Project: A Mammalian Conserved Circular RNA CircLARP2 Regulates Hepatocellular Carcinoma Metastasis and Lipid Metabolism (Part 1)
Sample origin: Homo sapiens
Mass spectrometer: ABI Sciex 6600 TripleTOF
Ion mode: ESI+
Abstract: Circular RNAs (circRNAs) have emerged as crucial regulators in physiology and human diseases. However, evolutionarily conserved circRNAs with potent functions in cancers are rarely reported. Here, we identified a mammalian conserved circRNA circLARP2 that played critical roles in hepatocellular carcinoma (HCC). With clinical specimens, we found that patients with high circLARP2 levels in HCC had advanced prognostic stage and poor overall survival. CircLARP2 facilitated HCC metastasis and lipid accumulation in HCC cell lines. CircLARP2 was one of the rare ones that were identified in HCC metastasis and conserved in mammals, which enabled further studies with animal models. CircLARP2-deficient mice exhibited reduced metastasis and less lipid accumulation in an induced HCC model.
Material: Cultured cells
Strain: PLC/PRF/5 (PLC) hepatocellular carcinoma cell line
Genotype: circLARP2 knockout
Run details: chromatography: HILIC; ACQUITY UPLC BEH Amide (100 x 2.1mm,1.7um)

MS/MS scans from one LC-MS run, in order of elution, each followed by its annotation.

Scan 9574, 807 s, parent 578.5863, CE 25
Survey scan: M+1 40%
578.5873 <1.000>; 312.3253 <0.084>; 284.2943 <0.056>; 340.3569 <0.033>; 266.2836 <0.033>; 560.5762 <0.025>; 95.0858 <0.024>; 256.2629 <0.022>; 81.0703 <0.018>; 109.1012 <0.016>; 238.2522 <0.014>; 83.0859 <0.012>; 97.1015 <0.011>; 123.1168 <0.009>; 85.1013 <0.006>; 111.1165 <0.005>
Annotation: Fragment formulas: 340.3569 C22H46NO+, 312.3253 C20H42NO+, 284.2943 C18H38NO+. Ion formula C38H76NO2+; adduct and structure open. Likely class: Sphingolipids. Estimated probability 1.00.

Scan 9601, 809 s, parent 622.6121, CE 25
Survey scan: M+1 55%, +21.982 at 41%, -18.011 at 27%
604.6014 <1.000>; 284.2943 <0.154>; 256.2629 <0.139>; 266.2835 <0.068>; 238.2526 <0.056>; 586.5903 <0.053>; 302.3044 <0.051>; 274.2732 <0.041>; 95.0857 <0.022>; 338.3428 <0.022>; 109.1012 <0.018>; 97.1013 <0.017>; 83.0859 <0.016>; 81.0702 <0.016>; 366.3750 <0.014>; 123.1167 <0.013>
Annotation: Ion formula C40H80NO3+; adduct and structure open. Likely class: Sphingolipids. Estimated probability 1.00.

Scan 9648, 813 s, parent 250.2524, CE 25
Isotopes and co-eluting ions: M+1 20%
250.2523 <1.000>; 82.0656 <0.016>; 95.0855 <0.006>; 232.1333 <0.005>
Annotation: Peaks explained: 95.0855 C7H11+, 82.0656 C5H8N+. Ion formula C17H32N+; adduct and structure open. May be an in-source fragment. Estimated probability 0.97.

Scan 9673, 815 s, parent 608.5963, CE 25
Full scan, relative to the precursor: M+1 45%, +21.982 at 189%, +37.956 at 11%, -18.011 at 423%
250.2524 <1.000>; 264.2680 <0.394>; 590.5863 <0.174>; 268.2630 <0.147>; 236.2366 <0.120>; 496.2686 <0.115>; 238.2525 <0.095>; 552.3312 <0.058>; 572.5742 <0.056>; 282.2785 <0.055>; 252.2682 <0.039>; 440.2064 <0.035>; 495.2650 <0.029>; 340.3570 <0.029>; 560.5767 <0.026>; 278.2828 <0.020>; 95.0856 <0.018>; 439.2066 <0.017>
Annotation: Level 3: Cer 39:1;O2 | C39H77NO3 | [M+H]+.

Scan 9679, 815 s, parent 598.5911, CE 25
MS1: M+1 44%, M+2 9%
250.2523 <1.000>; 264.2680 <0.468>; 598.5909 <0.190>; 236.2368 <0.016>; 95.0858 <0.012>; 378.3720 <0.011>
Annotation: Ion formula C41H76NO+; adduct and structure open. Likely class: Sphingolipids. Estimated probability 0.94.

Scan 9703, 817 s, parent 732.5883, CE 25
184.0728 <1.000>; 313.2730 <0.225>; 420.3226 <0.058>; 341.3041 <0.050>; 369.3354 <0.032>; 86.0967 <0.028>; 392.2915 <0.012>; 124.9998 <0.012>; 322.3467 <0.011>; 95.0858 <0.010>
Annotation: Main product ions: 341.3041 C21H41O3+, 313.2730 C19H37O3+, 184.0728 C5H15NO4P+. Lipid PC O-33:1 (C41H82NO7P, [M+H]+); chains and positions are not fixed. Estimated probability 0.94.

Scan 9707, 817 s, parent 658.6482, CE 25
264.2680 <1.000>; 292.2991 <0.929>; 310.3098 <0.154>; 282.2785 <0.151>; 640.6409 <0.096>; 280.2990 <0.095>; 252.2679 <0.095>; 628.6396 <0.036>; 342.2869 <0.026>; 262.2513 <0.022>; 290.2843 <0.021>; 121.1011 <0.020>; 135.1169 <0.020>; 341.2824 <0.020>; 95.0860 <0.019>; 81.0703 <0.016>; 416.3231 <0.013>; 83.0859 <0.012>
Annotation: Ion C44H84NO2+, likely [M+H-H2O]+ of C44H85NO3; structure open. Likely class: Sphingolipids. Estimated probability 0.99.

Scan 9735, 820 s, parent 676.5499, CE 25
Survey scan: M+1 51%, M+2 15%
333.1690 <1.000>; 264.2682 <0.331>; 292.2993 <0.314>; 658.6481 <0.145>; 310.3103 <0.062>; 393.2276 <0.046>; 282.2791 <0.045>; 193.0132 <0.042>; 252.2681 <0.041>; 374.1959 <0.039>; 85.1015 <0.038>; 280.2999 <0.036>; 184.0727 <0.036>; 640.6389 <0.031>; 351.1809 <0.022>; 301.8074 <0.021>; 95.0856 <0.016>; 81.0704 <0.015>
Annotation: Ion formula C41H74NO6+; adduct and structure open. Likely class: Benzene and substituted derivatives. Estimated probability 0.94.

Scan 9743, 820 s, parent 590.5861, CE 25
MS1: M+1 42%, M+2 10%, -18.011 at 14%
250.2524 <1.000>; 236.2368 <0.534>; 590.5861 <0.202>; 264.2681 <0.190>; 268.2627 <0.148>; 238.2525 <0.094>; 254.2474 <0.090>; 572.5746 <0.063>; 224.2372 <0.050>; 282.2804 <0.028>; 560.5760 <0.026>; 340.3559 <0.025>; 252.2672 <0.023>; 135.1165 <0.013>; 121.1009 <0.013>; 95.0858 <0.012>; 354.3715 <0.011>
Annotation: Ion formula C39H76NO2+; adduct and structure open. Likely class: Sphingolipids. Estimated probability 0.99.

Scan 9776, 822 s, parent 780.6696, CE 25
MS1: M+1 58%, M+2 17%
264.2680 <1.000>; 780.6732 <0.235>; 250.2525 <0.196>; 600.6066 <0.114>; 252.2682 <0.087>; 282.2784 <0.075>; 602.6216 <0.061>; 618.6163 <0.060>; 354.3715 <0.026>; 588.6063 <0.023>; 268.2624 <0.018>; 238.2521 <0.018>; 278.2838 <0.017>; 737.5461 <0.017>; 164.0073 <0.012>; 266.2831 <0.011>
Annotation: Fragment formulas: 600.6066 C41H78NO+, 264.2680 C18H34N+, 252.2682 C17H34N+, 250.2525 C17H32N+. Ion C47H90NO7+, likely [M+H-H2O]+ of C47H91NO8; structure open. Likely class: Sphingolipids. Estimated probability 0.99.

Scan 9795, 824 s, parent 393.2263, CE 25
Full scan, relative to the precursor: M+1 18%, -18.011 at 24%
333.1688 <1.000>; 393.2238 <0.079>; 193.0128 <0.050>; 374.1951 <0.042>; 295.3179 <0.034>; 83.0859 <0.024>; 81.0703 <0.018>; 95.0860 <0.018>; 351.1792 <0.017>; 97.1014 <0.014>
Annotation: Ion formula probably C22H33O6+. Likely class: Benzene and substituted derivatives. Estimated probability 0.72.

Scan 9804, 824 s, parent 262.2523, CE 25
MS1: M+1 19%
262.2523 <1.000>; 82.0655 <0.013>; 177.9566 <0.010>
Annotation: Ion formula C18H32N+; adduct and structure open. Estimated probability 0.96.
